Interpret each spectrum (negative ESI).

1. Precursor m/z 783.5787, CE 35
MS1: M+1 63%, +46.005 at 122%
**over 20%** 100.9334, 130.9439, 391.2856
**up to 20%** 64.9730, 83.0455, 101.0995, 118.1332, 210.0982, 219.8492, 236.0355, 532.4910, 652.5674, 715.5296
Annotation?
The ion is C48H79O8-. This ion alone may not settle the call. RT = 647 s.
Annotated peaks: 715.5296 = C47H71O5- (loss of CH8O3); 391.2856 = C24H39O4-

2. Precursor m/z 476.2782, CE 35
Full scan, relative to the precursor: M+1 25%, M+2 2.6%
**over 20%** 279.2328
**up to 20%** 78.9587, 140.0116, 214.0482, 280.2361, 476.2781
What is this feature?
lysophosphatidylethanolamine; LPE 18:2; C23H44NO7P; [M-H]-. The chain is known only by its carbons and double bonds. RT = 644 s.
Annotated peaks: 476.2781 = C23H43NO7P- (precursor); 279.2328 = C18H31O2- (loss of C5H12NO5P); 78.9587 = O3P-

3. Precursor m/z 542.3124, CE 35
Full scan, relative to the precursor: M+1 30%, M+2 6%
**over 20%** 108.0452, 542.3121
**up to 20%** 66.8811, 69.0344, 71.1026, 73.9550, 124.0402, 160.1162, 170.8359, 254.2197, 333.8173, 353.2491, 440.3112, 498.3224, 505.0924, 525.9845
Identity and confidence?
C31H44NO7-; most likely C31H45NO7 as [M-H]-. No structure assigned. Class: Steroids and steroid derivatives. RT = 646 s.
Annotated peaks: 542.3121 = C31H44NO7- (precursor); 498.3224 = C30H44NO5- (loss of CO2); 124.0402 = C6H6NO2-; 108.0452 = C6H6NO-; 69.0344 = C4H5O-
Possible structures for C31H45NO7 [M-H]- (probability): 26% CC(CCC(=O)O)C1CCC2C3C(O)CC4CC(Nc5c(O)cccc5C(=O)O)CCC4(C)C3CC(O)C12C; 5% CC(CCC(=O)Nc1ccc(O)c(C(=O)O)c1)C1CCC2C3C(O)CC4CC(O)CCC4(C)C3CC(O)C12C (in silico); 69% something else

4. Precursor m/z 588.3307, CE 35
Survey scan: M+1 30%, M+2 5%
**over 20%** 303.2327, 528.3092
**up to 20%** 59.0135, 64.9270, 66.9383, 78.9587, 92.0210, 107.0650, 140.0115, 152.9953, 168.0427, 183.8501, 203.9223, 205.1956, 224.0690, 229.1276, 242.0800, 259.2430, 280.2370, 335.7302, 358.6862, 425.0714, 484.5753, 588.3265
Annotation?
Level 3: LPC 20:4 | C28H50NO7P | [M+HCOO]-. RT = 648 s.
Annotated peaks: 588.3265 = C29H51NO9P- (precursor); 528.3092 = C27H47NO7P- (loss of C2H4O2); 303.2327 = C20H31O2-; 259.2430 = C19H31-; 242.0800 = C7H17NO6P-; 224.0690 = C7H15NO5P-; 78.9587 = O3P-

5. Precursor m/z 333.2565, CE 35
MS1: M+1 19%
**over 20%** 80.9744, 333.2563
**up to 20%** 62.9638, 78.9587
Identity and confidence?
C18H38O3P-; most likely C18H39O3P as [M-H]-. No structure assigned. RT = 647 s.
Annotated peaks: 333.2563 = C18H38O3P- (precursor); 80.9744 = H2O3P-; 78.9587 = O3P-
Possible structures for C18H39O3P [M-H]- (probability): 29% CCCCCCCCCCCCCCCCCCO[PH](=O)O; 3% octadecan-3-yl dihydrogen phosphite, CCCCCCCCCCCCCCCC(CC)OP(O)O; 3% CC(C)CCCCCCCCCCCCCCCOP(O)O (in silico); 65% something else

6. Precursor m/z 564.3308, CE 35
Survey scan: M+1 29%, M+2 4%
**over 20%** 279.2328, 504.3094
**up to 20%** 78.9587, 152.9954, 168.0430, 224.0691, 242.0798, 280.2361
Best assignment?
lysophosphatidylcholine; LPC 18:2; C26H50NO7P; [M+HCOO]-. RT = 646 s.
Annotated peaks: 504.3094 = C25H47NO7P- (loss of C2H4O2); 279.2328 = C18H31O2-

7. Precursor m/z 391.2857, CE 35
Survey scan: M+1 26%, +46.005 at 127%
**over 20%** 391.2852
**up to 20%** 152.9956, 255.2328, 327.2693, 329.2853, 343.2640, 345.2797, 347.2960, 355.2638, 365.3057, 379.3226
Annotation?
The ion is C24H39O4-. Class: Steroids and steroid derivatives. RT = 645 s.
Annotated peaks: 391.2852 = C24H39O4- (precursor); 355.2638 = C24H35O2- (loss of 2 H2O); 345.2797 = C23H37O2- (loss of CH2O2); 343.2640 = C23H35O2- (loss of CH4O2); 327.2693 = C23H35O- (loss of CH2O2 + H2O); 255.2328 = C16H31O2- (loss of C8H8O2)

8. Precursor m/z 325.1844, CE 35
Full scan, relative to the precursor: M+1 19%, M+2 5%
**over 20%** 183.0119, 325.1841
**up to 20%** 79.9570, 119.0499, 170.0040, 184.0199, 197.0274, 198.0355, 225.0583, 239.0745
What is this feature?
The ion is C18H29O3S-. Class: Benzene and substituted derivatives. RT = 647 s.
Annotated peaks: 325.1841 = C18H29O3S- (precursor); 197.0274 = C9H9O3S- (loss of C9H20); 184.0199 = C8H8O3S-•; 183.0119 = C8H7O3S- (loss of C10H22)

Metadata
Sample origin: Homo sapiens
MS platform: Thermo Fusion Tribrid Orbitrap
Study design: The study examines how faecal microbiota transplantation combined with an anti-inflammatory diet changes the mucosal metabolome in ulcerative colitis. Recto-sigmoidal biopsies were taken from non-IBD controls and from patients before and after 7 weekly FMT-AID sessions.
Sample: material: colon biopsy; clinical group: ulcerative colitis; treatment: after FMT-AID; chromatography: Reversed phase; ACQUITY UPLC CSH C18 (100 x 1 mm, 1.7 um); factor: Post-FMT
Title: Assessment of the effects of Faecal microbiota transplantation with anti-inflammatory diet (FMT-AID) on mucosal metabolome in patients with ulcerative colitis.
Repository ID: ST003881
